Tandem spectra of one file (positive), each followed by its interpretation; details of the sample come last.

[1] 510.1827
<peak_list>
<p Mz="69.034" height="12" assignment="C4H5O+"/>
<p Mz="85.029" height="14" assignment="C4H5O2+"/>
<p Mz="87.045" height="19" assignment="C4H7O2+"/>
<p Mz="97.029" height="32" assignment="C5H5O2+"/>
<p Mz="115.039" height="66" assignment="C5H7O3+"/>
<p Mz="127.039" height="6" assignment="C6H7O3+"/>
<p Mz="133.050" height="57" assignment="C5H9O4+"/>
<p Mz="140.047" height="7"/>
<p Mz="145.050" height="8" assignment="C6H9O4+"/>
<p Mz="150.076" height="12" assignment="C5H12NO4+"/>
<p Mz="151.075" height="15" assignment="C9H11O2+"/>
<p Mz="155.070" height="23" assignment="C8H11O3+"/>
<p Mz="180.086" height="8" assignment="C6H14NO5+"/>
<p Mz="181.049" height="7" assignment="C9H9O4+"/>
<p Mz="199.060" height="100" assignment="C9H11O5+"/>
<p Mz="312.128" height="9"/>
</peak_list>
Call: The ion is C20H32NO14+. Observed at 5.1 min.

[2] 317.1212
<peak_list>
<p Mz="87.045" height="1" assignment="C4H7O2+"/>
<p Mz="136.075" height="1"/>
<p Mz="154.086" height="1"/>
<p Mz="155.068" height="12" assignment="C6H12NaO3+"/>
<p Mz="163.039" height="5" assignment="C9H7O3+"/>
<p Mz="164.043" height="11"/>
<p Mz="185.042" height="9" assignment="C6H10NaO5+"/>
<p Mz="203.053" height="4" assignment="C6H12NaO6+"/>
<p Mz="252.872" height="1"/>
<p Mz="317.121" height="100" assignment="C12H22NaO8+ (precursor)"/>
</peak_list>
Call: Ion C12H22NaO8+, likely [M+Na]+ of C12H22O8; structure open. Observed at 5.1 min.

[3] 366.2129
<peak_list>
<p Mz="71.050" height="15" assignment="C4H7O+"/>
<p Mz="81.071" height="6" assignment="C6H9+"/>
<p Mz="83.086" height="6" assignment="C6H11+"/>
<p Mz="85.029" height="21" assignment="C4H5O2+"/>
<p Mz="93.071" height="19" assignment="C7H9+"/>
<p Mz="95.086" height="6" assignment="C7H11+"/>
<p Mz="107.086" height="26" assignment="C8H11+"/>
<p Mz="109.065" height="7"/>
<p Mz="109.102" height="12" assignment="C8H13+"/>
<p Mz="111.081" height="7" assignment="C7H11O+"/>
<p Mz="123.117" height="67" assignment="C9H15+"/>
<p Mz="127.039" height="7" assignment="C6H7O3+"/>
<p Mz="133.102" height="18" assignment="C10H13+"/>
<p Mz="141.127" height="100" assignment="C9H17O+"/>
<p Mz="145.050" height="7" assignment="C6H9O4+"/>
<p Mz="151.112" height="76" assignment="C10H15O+"/>
<p Mz="169.122" height="79" assignment="C10H17O2+"/>
<p Mz="187.133" height="52" assignment="C10H19O3+"/>
</peak_list>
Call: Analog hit: [(2S,3R,4S,5S,6R)-3,4,5-trihydroxy-6-(hydroxymethyl)oxan-2-yl] (2E,6E)-8-hydroxy-2,6-dimethylocta-2,6-dienoate | CC(=CCO)CCC=C(C)C(=O)OC1OC(CO)C(O)C(O)C1O | [M+NH4]+ | delta +2.0157 | +H2. So [M+NH4]+ of C16H28O8. The link is tentative. Observed at 5.2 min.

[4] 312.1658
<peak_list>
<p Mz="61.029" height="5" assignment="C2H5O2+"/>
<p Mz="69.034" height="5" assignment="C4H5O+"/>
<p Mz="69.071" height="11" assignment="C5H9+"/>
<p Mz="85.029" height="100" assignment="C4H5O2+"/>
<p Mz="87.081" height="31" assignment="C5H11O+"/>
<p Mz="91.040" height="10" assignment="C3H7O3+"/>
<p Mz="97.029" height="23" assignment="C5H5O2+"/>
<p Mz="99.045" height="4" assignment="C5H7O2+"/>
<p Mz="105.092" height="5" assignment="C5H13O2+"/>
<p Mz="109.029" height="8" assignment="C6H5O2+"/>
<p Mz="127.039" height="42" assignment="C6H7O3+"/>
<p Mz="133.086" height="10" assignment="C6H13O3+"/>
<p Mz="145.050" height="98" assignment="C6H9O4+"/>
<p Mz="163.060" height="23" assignment="C6H11O5+"/>
<p Mz="295.139" height="8" assignment="C12H23O8+"/>
</peak_list>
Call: Ion C12H26NO8+, likely [M+NH4]+ of C12H22O8; structure open. Observed at 5.2 min.

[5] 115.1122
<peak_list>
<p Mz="55.055" height="100" assignment="C4H7+"/>
<p Mz="69.071" height="21" assignment="C5H9+"/>
<p Mz="71.030" height="46"/>
<p Mz="72.029" height="21"/>
<p Mz="80.035" height="10"/>
<p Mz="83.039" height="5"/>
<p Mz="87.092" height="7"/>
<p Mz="97.102" height="27" assignment="C7H13+"/>
</peak_list>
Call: Ion C7H15O+, likely [M+H]+ of C7H14O; structure open. Observed at 5.3 min.
Chance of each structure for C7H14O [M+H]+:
4-Hepten-1-ol, CCC=CCCCO: 0.09
heptan-2-one, CCCCCC(C)=O: 0.07
4-methylcyclohexan-1-ol, CC1CCC(O)CC1: 0.03
other: 0.81

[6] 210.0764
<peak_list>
<p Mz="152.071" height="10" assignment="C8H10NO2+"/>
<p Mz="179.058" height="10"/>
<p Mz="180.066" height="100" assignment="C9H10NO3+"/>
<p Mz="210.076" height="54" assignment="C10H12NO4+ (precursor)"/>
</peak_list>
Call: The ion is C10H12NO4+. Observed at 5.3 min.

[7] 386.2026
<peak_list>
<p Mz="69.034" height="17" assignment="C4H5O+"/>
<p Mz="85.029" height="41" assignment="C4H5O2+"/>
<p Mz="87.045" height="33" assignment="C4H7O2+"/>
<p Mz="97.029" height="37" assignment="C5H5O2+"/>
<p Mz="115.039" height="95" assignment="C5H7O3+"/>
<p Mz="127.039" height="18" assignment="C6H7O3+"/>
<p Mz="133.050" height="100" assignment="C5H9O4+"/>
<p Mz="145.050" height="48" assignment="C6H9O4+"/>
<p Mz="150.076" height="13" assignment="C5H12NO4+"/>
<p Mz="163.060" height="19" assignment="C6H11O5+"/>
<p Mz="237.133" height="13" assignment="C10H21O6+"/>
<p Mz="259.081" height="11"/>
<p Mz="295.102" height="12"/>
</peak_list>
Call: Ion C15H32NO10+, likely [M+NH4]+ of C15H28O10; structure open. Observed at 5.4 min.
Chance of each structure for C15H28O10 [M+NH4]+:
CCCCOC1OC(COC2OCC(O)C(O)C2O)C(O)C(O)C1O (in silico): 0.07
CCC(C)OC1OC(COC2OCC(O)C(O)C2O)C(O)C(O)C1O (in silico): 0.05
CC(C)COC1OC(COC2OCC(O)C(O)C2O)C(O)C(O)C1O (in silico): 0.04
other: 0.84

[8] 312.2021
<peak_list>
<p Mz="55.055" height="5"/>
<p Mz="85.029" height="4" assignment="C4H5O2+"/>
<p Mz="97.102" height="75" assignment="C7H13+"/>
<p Mz="115.112" height="100" assignment="C7H15O+"/>
<p Mz="133.122" height="40" assignment="C7H17O2+"/>
</peak_list>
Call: Level 3: related to the [M+NH4]+ ion of 2-(hydroxymethyl)-6-(3-hydroxy-6-methylheptoxy)oxane-3,4,5-triol, CC(C)CCC(O)CCOC1OC(CO)C(O)C(O)C1O, with -CH2 (-14.0157 Da). So [M+NH4]+ of C13H26O7. Probably one CH2 fewer (demethylated form or lower homolog); the site is not known. The link is tentative. Observed at 5.4 min.

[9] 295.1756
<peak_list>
<p Mz="55.055" height="10" assignment="C4H7+"/>
<p Mz="97.102" height="100" assignment="C7H13+"/>
<p Mz="115.112" height="83" assignment="C7H15O+"/>
<p Mz="133.122" height="17" assignment="C7H17O2+"/>
</peak_list>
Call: Ion C13H27O7+, likely [M+H]+ of C13H26O7; structure open. Class: Fatty Acyls. Observed at 5.4 min.

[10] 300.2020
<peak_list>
<p Mz="89.060" height="94" assignment="C4H9O2+ (piece *CCOCCO)"/>
<p Mz="133.086" height="63" assignment="C6H13O3+ (piece *CCOCCOCCO)"/>
<p Mz="177.112" height="23"/>
<p Mz="195.123" height="5" assignment="C8H19O5+ (piece *OCCOCCOCCOCCO)"/>
<p Mz="239.149" height="4" assignment="C10H23O6+ (piece *OCCOCCOCCOCCOCCO)"/>
<p Mz="283.175" height="100" assignment="C12H27O7+"/>
</peak_list>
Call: [M+NH4]+ of C12H26O7: Hexaethylene glycol, OCCOCCOCCOCCOCCOCCO. Class: Organooxygen compounds. Observed at 5.4 min.
Chance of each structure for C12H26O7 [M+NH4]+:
Hexaethylene glycol, OCCOCCOCCOCCOCCOCCO: 0.95
other: 0.05

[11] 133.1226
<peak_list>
<p Mz="55.055" height="100" assignment="C4H7+"/>
<p Mz="69.071" height="15" assignment="C5H9+"/>
<p Mz="89.003" height="8"/>
<p Mz="90.001" height="5"/>
<p Mz="97.102" height="68" assignment="C7H13+"/>
<p Mz="98.008" height="4"/>
<p Mz="105.070" height="4"/>
</peak_list>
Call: Ion C7H17O2+, likely [M+H]+ of C7H16O2; structure open. Observed at 5.4 min.

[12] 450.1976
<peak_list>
<p Mz="69.034" height="18" assignment="C4H5O+"/>
<p Mz="85.029" height="24" assignment="C4H5O2+"/>
<p Mz="87.045" height="30" assignment="C4H7O2+"/>
<p Mz="97.029" height="40" assignment="C5H5O2+"/>
<p Mz="115.039" height="100" assignment="C5H7O3+"/>
<p Mz="121.065" height="26" assignment="C8H9O+"/>
<p Mz="127.039" height="10" assignment="C6H7O3+"/>
<p Mz="133.050" height="89" assignment="C5H9O4+"/>
<p Mz="145.050" height="19" assignment="C6H9O4+"/>
<p Mz="145.065" height="34" assignment="C10H9O+"/>
<p Mz="150.076" height="19" assignment="C5H12NO4+"/>
<p Mz="163.075" height="19" assignment="C10H11O2+"/>
<p Mz="175.075" height="10" assignment="C11H11O2+"/>
<p Mz="187.075" height="15" assignment="C12H11O2+"/>
<p Mz="205.086" height="14" assignment="C12H13O3+"/>
<p Mz="217.086" height="25" assignment="C13H13O3+"/>
<p Mz="217.159" height="8"/>
<p Mz="235.097" height="15" assignment="C13H15O4+"/>
<p Mz="247.096" height="8" assignment="C14H15O4+"/>
<p Mz="259.082" height="9" assignment="C11H15O7+"/>
<p Mz="265.107" height="9"/>
<p Mz="295.103" height="11" assignment="C11H19O9+"/>
</peak_list>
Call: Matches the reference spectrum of osmanthuside H. Formula C19H28O11, ion [M+NH4]+, structure OCC1(O)COC(OCC2OC(OCCc3ccc(O)cc3)C(O)C(O)C2O)C1O. Ambiguous: Darendoside A (OCC1OC(OCCc2ccc(O)cc2)C(OC2OCC(O)(CO)C2O)C(O)C1O) fits too. Observed at 5.4 min.

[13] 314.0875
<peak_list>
<p Mz="89.060" height="9" assignment="C4H9O2+"/>
<p Mz="103.039" height="12" assignment="C4H7O3+"/>
<p Mz="133.086" height="5"/>
<p Mz="181.050" height="100" assignment="C9H9O4+"/>
<p Mz="297.155" height="15"/>
</peak_list>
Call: The ion is best explained as C13H16NO8+. Observed at 5.5 min.

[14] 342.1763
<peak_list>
<p Mz="99.081" height="11" assignment="C6H11O+"/>
<p Mz="117.091" height="100" assignment="C6H13O2+"/>
<p Mz="127.076" height="37" assignment="C7H11O2+"/>
<p Mz="163.097" height="49" assignment="C7H15O4+"/>
</peak_list>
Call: Ion C13H28NO9+, likely [M+NH4]+ of C13H24O9; structure open. Class: Fatty Acyls. Observed at 5.5 min.

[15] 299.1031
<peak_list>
<p Mz="109.029" height="1" assignment="C6H5O2+"/>
<p Mz="163.039" height="24" assignment="C9H7O3+"/>
<p Mz="226.953" height="1"/>
<p Mz="254.082" height="4" assignment="C15H12NO3+"/>
<p Mz="264.066" height="6" assignment="C16H10NO3+"/>
<p Mz="282.077" height="14" assignment="C16H12NO4+"/>
<p Mz="299.103" height="100" assignment="C16H15N2O4+ (precursor)"/>
</peak_list>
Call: The ion is C16H15N2O4+. Observed at 5.5 min.
Chance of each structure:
NC(=O)c1ccccc1NC(=O)C=Cc1ccc(O)c(O)c1 as [M+H]+ (in silico): 0.08
(3-cyanophenyl) (E)-3-(3,4-dihydroxyphenyl)prop-2-enoate, N#Cc1cccc(OC(=O)C=Cc2ccc(O)c(O)c2)c1 as [M+NH4]+: 0.04
other: 0.88

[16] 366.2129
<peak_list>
<p Mz="59.050" height="4" assignment="C3H7O+"/>
<p Mz="81.070" height="15" assignment="C6H9+"/>
<p Mz="85.029" height="15" assignment="C4H5O2+"/>
<p Mz="91.055" height="5" assignment="C7H7+"/>
<p Mz="93.070" height="16" assignment="C7H9+"/>
<p Mz="105.070" height="5" assignment="C8H9+"/>
<p Mz="107.086" height="20" assignment="C8H11+"/>
<p Mz="109.102" height="6" assignment="C8H13+"/>
<p Mz="123.117" height="28" assignment="C9H15+"/>
<p Mz="127.039" height="9" assignment="C6H7O3+"/>
<p Mz="133.101" height="66" assignment="C10H13+"/>
<p Mz="135.117" height="4" assignment="C10H15+"/>
<p Mz="145.050" height="16" assignment="C6H9O4+"/>
<p Mz="151.112" height="100" assignment="C10H15O+"/>
<p Mz="163.060" height="4" assignment="C6H11O5+"/>
<p Mz="169.122" height="24" assignment="C10H17O2+"/>
<p Mz="204.063" height="10"/>
<p Mz="313.165" height="14" assignment="C16H25O6+"/>
</peak_list>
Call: Ion C16H32NO8+, likely [M+NH4]+ of C16H28O8; structure open. Observed at 5.5 min.

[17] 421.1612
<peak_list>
<p Mz="81.034" height="4" assignment="C5H5O+"/>
<p Mz="106.029" height="12" assignment="C6H4NO+"/>
<p Mz="109.029" height="5" assignment="C6H5O2+"/>
<p Mz="124.040" height="25" assignment="C6H6NO2+"/>
<p Mz="127.039" height="3" assignment="C6H7O3+"/>
<p Mz="137.060" height="75" assignment="C8H9O2+"/>
<p Mz="154.086" height="22" assignment="C8H12NO2+"/>
<p Mz="250.071" height="10" assignment="C12H12NO5+"/>
<p Mz="268.082" height="83" assignment="C12H14NO6+"/>
<p Mz="404.134" height="29" assignment="C20H22NO8+"/>
<p Mz="421.161" height="100" assignment="C20H25N2O8+ (precursor)"/>
</peak_list>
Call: Ion C20H25N2O8+, likely [M+H]+ of C20H24N2O8; structure open. Observed at 5.6 min.

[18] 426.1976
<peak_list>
<p Mz="85.029" height="55" assignment="C4H5O2+"/>
<p Mz="97.029" height="14" assignment="C5H5O2+"/>
<p Mz="99.044" height="7" assignment="C5H7O2+"/>
<p Mz="103.039" height="62" assignment="C4H7O3+"/>
<p Mz="109.029" height="9" assignment="C6H5O2+"/>
<p Mz="127.039" height="97" assignment="C6H7O3+"/>
<p Mz="145.050" height="100" assignment="C6H9O4+"/>
<p Mz="163.060" height="96" assignment="C6H11O5+"/>
<p Mz="187.060" height="6" assignment="C8H11O5+"/>
<p Mz="205.071" height="5" assignment="C8H13O6+"/>
<p Mz="271.081" height="23"/>
<p Mz="289.091" height="20"/>
<p Mz="307.102" height="52" assignment="C12H19O9+"/>
</peak_list>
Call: Ion C17H32NO11+, likely [M+NH4]+ of C17H28O11; structure open. Observed at 5.6 min.

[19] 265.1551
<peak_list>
<p Mz="72.082" height="100" assignment="C4H10N+ (piece *CCCCN)"/>
<p Mz="89.108" height="4" assignment="C4H13N2+ (piece *NCCCCN)"/>
<p Mz="120.081" height="7" assignment="C8H10N+"/>
<p Mz="145.029" height="5" assignment="C9H5O2+"/>
<p Mz="166.086" height="19" assignment="C9H12NO2+"/>
<p Mz="177.055" height="56" assignment="C10H9O3+ feruloyl acylium"/>
<p Mz="219.059" height="10"/>
<p Mz="248.129" height="6" assignment="C14H18NO3+"/>
<p Mz="265.155" height="24" assignment="C14H21N2O3+ (precursor)"/>
</peak_list>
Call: [M+H]+ of C14H20N2O3: Feruloylputrescine, COc1cc(C=CC(=O)NCCCCN)ccc1O. Class: Cinnamic acids and derivatives. Observed at 5.8 min.
Chance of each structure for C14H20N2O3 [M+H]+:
Feruloylputrescine, COc1cc(C=CC(=O)NCCCCN)ccc1O: 0.93
other: 0.07

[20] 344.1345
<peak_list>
<p Mz="85.029" height="11" assignment="C4H5O2+"/>
<p Mz="145.050" height="7" assignment="C6H9O4+"/>
<p Mz="147.044" height="79" assignment="C9H7O2+"/>
<p Mz="165.055" height="100" assignment="C9H9O3+"/>
<p Mz="180.087" height="5" assignment="C6H14NO5+"/>
<p Mz="344.134" height="11" assignment="C15H22NO8+ (precursor)"/>
</peak_list>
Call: Ion C15H22NO8+, likely [M+NH4]+ of C15H18O8; structure open. Class: Organooxygen compounds. Observed at 5.9 min.
Chance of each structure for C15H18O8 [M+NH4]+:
O=C(O)C=Cc1ccc(OC2OC(CO)C(O)C(O)C2O)cc1: 0.30
Coumaroyl Hexoside, O=C(C=Cc1ccc(O)cc1)OC1OC(CO)C(O)C(O)C1O: 0.08
O=C(O)C=Cc1ccccc1OC1OC(CO)C(O)C(O)C1O: 0.05
other: 0.57

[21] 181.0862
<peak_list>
<p Mz="70.943" height="1"/>
<p Mz="91.055" height="7" assignment="C7H7+"/>
<p Mz="93.070" height="14" assignment="C7H9+"/>
<p Mz="95.050" height="2" assignment="C6H7O+"/>
<p Mz="103.055" height="4" assignment="C8H7+"/>
<p Mz="111.969" height="11"/>
<p Mz="119.050" height="2" assignment="C8H7O+"/>
<p Mz="120.057" height="1"/>
<p Mz="121.065" height="21" assignment="C8H9O+"/>
<p Mz="125.060" height="2" assignment="C7H9O2+"/>
<p Mz="129.979" height="3"/>
<p Mz="138.068" height="3" assignment="C8H10O2+•"/>
<p Mz="139.076" height="2" assignment="C8H11O2+"/>
<p Mz="139.964" height="4"/>
<p Mz="139.982" height="8"/>
<p Mz="148.052" height="1"/>
<p Mz="149.060" height="7" assignment="C9H9O2+"/>
<p Mz="151.039" height="1" assignment="C8H7O3+"/>
<p Mz="157.974" height="4"/>
<p Mz="163.039" height="6"/>
<p Mz="166.063" height="13" assignment="C9H10O3+•"/>
<p Mz="181.086" height="100" assignment="C10H13O3+ (precursor)"/>
</peak_list>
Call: The ion is C10H13O3+. Observed at 5.9 min.
Chance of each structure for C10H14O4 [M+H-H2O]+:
1-(4-hydroxy-3,5-dimethoxyphenyl)ethanol, COc1cc(C(C)O)cc(OC)c1O: 0.18
4-(2-hydroxyethyl)-2,6-dimethoxyphenol, COc1cc(CCO)cc(OC)c1O: 0.04
other: 0.78

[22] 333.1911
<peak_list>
<p Mz="71.050" height="10" assignment="C4H7O+"/>
<p Mz="81.071" height="6" assignment="C6H9+"/>
<p Mz="85.029" height="4" assignment="C4H5O2+"/>
<p Mz="93.070" height="7" assignment="C7H9+"/>
<p Mz="107.086" height="6" assignment="C8H11+"/>
<p Mz="135.117" height="18" assignment="C10H15+"/>
<p Mz="153.128" height="100" assignment="C10H17O+"/>
<p Mz="315.180" height="4" assignment="C16H27O6+"/>
</peak_list>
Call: Ion C16H29O7+, likely [M+H]+ of C16H28O7; structure open. Observed at 5.9 min.

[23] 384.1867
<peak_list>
<p Mz="85.029" height="59" assignment="C4H5O2+"/>
<p Mz="97.029" height="9" assignment="C5H5O2+"/>
<p Mz="99.045" height="6" assignment="C5H7O2+"/>
<p Mz="103.039" height="71" assignment="C4H7O3+"/>
<p Mz="109.029" height="8" assignment="C6H5O2+"/>
<p Mz="127.039" height="100" assignment="C6H7O3+"/>
<p Mz="145.050" height="84" assignment="C6H9O4+"/>
<p Mz="163.060" height="84" assignment="C6H11O5+"/>
<p Mz="187.060" height="8" assignment="C8H11O5+"/>
<p Mz="187.133" height="5" assignment="C10H19O3+"/>
<p Mz="205.071" height="5" assignment="C8H13O6+"/>
<p Mz="271.081" height="12" assignment="C12H15O7+"/>
<p Mz="289.092" height="13" assignment="C12H17O8+"/>
<p Mz="307.102" height="35" assignment="C12H19O9+"/>
<p Mz="349.150" height="19" assignment="C15H25O9+"/>
</peak_list>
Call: Ion C15H30NO10+, likely [M+NH4]+ of C15H26O10; structure open. Class: Saccharolipids. Observed at 5.9 min.
Chance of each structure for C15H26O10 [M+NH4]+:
CC(C)OC1OC(COC(=O)CC(C)(O)CC(=O)O)C(O)C(O)C1O: 0.19
CC(C)OC1OC(CO)C(OC(=O)CC(C)(O)CC(=O)O)C(O)C1O: 0.13
other: 0.68

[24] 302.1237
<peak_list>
<p Mz="85.029" height="65" assignment="C4H5O2+"/>
<p Mz="97.029" height="25" assignment="C5H5O2+"/>
<p Mz="103.039" height="6" assignment="C4H7O3+"/>
<p Mz="109.029" height="9" assignment="C6H5O2+"/>
<p Mz="127.039" height="20" assignment="C6H7O3+"/>
<p Mz="140.071" height="41" assignment="C7H10NO2+"/>
<p Mz="145.050" height="18" assignment="C6H9O4+"/>
<p Mz="152.071" height="8" assignment="C8H10NO2+"/>
<p Mz="164.071" height="7" assignment="C9H10NO2+"/>
<p Mz="178.087" height="7" assignment="C10H12NO2+"/>
<p Mz="182.081" height="100" assignment="C9H12NO3+"/>
<p Mz="206.081" height="47" assignment="C11H12NO3+"/>
<p Mz="218.082" height="5" assignment="C12H12NO3+"/>
<p Mz="236.092" height="5" assignment="C12H14NO4+"/>
<p Mz="248.092" height="13" assignment="C13H14NO4+"/>
</peak_list>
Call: Ion C13H20NO7+, likely [M+H]+ of C13H19NO7; structure open. Observed at 6.0 min.
Chance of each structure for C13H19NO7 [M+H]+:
CCC1=C(C)C(=O)N(C2OC(CO)C(O)C(O)C2O)C1=O: 0.35
other: 0.65

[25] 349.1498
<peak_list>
<p Mz="81.034" height="10" assignment="C5H5O+"/>
<p Mz="85.029" height="35" assignment="C4H5O2+"/>
<p Mz="99.045" height="11" assignment="C5H7O2+"/>
<p Mz="103.039" height="47" assignment="C4H7O3+"/>
<p Mz="109.029" height="15" assignment="C6H5O2+"/>
<p Mz="127.039" height="100" assignment="C6H7O3+"/>
<p Mz="145.050" height="13" assignment="C6H9O4+"/>
<p Mz="187.060" height="7" assignment="C8H11O5+"/>
<p Mz="253.071" height="4" assignment="C12H13O6+"/>
<p Mz="271.081" height="5" assignment="C12H15O7+"/>
</peak_list>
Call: The ion is C15H25O9+. May be an in-source fragment of scan 23. Observed at 6.0 min.

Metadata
Source: Piper nigrum
Mass spectrometer: Q Exactive
Run details: material: leaf
Project: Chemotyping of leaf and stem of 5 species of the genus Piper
